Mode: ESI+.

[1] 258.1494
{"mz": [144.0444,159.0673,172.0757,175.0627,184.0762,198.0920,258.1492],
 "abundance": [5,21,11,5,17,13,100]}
Unassigned. tR 8.5 min.

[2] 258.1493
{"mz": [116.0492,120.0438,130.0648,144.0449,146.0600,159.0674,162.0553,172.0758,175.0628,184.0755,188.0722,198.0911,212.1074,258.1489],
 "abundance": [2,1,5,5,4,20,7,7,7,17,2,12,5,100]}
Ion C16H20NO2+; neutral C16H19NO2, RDBE 8; structure open. tR 8.5 min.

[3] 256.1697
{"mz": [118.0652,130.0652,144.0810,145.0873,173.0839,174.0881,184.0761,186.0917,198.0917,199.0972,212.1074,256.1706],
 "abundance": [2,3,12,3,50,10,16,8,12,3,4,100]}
[M+H]+, C17H21NO, CCCCC=CCc1[nH]c2ccccc2c(=O)c1C, 2-(2-Heptenyl)-3-methyl-4-quinolinol [level 2]. Belongs to Quinolines and derivatives. tR 9.2 min.

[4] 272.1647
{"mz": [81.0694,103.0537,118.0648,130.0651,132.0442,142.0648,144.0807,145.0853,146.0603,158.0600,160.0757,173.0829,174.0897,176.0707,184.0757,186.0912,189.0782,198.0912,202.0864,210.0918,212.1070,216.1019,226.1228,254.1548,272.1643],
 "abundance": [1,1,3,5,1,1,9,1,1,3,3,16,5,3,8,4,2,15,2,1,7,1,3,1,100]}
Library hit: HMHQ-N-oxide:db; C17H21NO2; [M+H]+; CCCCC=CCc1c(C)c(O)c2ccccc2[n+]1[O-]. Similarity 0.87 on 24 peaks. tR 9.2 min.

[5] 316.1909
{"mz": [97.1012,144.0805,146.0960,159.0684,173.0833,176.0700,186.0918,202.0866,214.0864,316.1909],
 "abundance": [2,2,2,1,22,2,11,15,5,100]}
Likely formula C19H25NO3 ([M+H]+, ion C19H26NO3+). Likely class: Quinolines and derivatives. (p = 0.85). tR 9.4 min.

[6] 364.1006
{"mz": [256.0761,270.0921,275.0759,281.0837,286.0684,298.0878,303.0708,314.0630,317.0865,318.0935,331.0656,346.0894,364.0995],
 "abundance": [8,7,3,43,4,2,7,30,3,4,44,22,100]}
Likely formula C21H17NO3S ([M+H]+, ion C21H18NO3S+). (p = 0.76). tR 9.6 min.

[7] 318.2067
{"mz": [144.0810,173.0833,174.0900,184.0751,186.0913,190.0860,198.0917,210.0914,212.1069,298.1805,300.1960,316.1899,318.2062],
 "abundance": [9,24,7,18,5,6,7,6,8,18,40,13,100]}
Level 4: C19H28NO3+. tR 9.8 min.

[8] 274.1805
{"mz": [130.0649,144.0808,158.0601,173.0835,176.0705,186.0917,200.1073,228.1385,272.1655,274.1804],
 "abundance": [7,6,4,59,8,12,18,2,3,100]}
Likely formula C17H23NO2 ([M+H]+, ion C17H24NO2+). Likely class: Quinolines and derivatives. (p = 0.98). tR 9.9 min.
Ranked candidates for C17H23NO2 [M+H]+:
CCCCCCCc1c(C)c(O)c2ccccc2[n+]1[O-] (in silico): 13%
3-heptyl-1-hydroxy-2-methylquinolin-4-one, CCCCCCCc1c(C)n(O)c2ccccc2c1=O: 7%
2-n-octyl-4-hydroxyquinoline N-oxide, CCCCCCCCc1cc(O)c2ccccc2[n+]1[O-]: 6%
not listed: 74%

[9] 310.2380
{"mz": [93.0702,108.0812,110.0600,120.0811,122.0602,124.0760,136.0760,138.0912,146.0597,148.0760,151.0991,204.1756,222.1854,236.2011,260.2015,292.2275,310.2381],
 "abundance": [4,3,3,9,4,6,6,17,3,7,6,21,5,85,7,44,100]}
Ion formula C18H32NO3+; adduct and structure open. (p = 0.99). tR 10.1 min.

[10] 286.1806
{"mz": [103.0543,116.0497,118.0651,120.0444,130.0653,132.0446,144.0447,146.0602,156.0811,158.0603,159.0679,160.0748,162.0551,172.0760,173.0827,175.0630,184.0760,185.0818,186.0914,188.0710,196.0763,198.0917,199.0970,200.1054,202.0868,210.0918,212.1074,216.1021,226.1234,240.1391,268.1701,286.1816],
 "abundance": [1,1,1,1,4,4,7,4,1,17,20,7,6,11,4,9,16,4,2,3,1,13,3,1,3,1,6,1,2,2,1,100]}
Level 2: C18H23NO2 | [M+H]+ | CCCCCC=CCc1c(C)c(O)c2ccccc2[n+]1[O-] Isomers are not excluded. tR 10.1 min.

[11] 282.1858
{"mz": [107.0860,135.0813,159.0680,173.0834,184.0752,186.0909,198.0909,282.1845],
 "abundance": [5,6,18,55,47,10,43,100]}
Level 4: C19H23NO | [M+H]+. tR 10.2 min.

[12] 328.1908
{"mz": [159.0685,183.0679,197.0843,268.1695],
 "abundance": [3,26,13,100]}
Ion formula C20H26NO3+; adduct and structure open. (p = 0.99). tR 10.3 min.

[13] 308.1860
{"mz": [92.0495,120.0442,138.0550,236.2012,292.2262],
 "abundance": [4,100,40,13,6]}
Likely formula C17H25NO4 ([M+H]+, ion C17H26NO4+). Likely class: Benzene and substituted derivatives. (p = 0.99). tR 10.3 min.
Ranked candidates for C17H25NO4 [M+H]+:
O=C(CCCCCCCCCO)Nc1ccccc1C(=O)O (in silico): 15%
not listed: 85%

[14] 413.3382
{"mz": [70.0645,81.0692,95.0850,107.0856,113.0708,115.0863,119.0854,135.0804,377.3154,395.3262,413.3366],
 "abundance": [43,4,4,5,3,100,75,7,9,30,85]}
Likely formula C23H44N2O4 ([M+H]+, ion C23H45N2O4+). Likely class: Carboxylic acids and derivatives. (p = 0.95). tR 10.4 min.

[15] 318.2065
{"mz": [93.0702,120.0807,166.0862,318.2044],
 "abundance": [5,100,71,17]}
Ion formula C19H28NO3+; adduct and structure open. Likely class: Carboxylic acids and derivatives. (p = 1.00). tR 10.6 min.

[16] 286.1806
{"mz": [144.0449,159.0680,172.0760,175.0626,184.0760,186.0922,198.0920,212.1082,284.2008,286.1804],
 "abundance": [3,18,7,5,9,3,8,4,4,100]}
No confident match or formula. tR 10.6 min.

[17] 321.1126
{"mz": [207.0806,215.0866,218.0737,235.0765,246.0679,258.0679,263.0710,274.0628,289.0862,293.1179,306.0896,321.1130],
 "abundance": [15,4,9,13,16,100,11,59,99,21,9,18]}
Likely formula C20H16O4 ([M+H]+, ion C20H17O4+). (p = 0.94). tR 10.7 min.
Ranked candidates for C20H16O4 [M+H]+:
Betulinan A, COC1=C(c2ccccc2)C(=O)C(OC)=C(c2ccccc2)C1=O: 13%
COC12OC1(OC)C1OC1c1c2c2ccccc2c2ccccc12: 4%
not listed: 83%

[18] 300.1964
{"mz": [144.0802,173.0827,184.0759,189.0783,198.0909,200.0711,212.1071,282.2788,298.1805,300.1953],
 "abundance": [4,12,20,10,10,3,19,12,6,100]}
Unknown. tR 10.8 min.

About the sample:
Source: Burkholderia thailandensis
Instrument: impact II
Preparation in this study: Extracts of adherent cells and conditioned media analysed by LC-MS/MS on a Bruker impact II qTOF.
Strain: E264
Material: bacterial culture extract
Dataset: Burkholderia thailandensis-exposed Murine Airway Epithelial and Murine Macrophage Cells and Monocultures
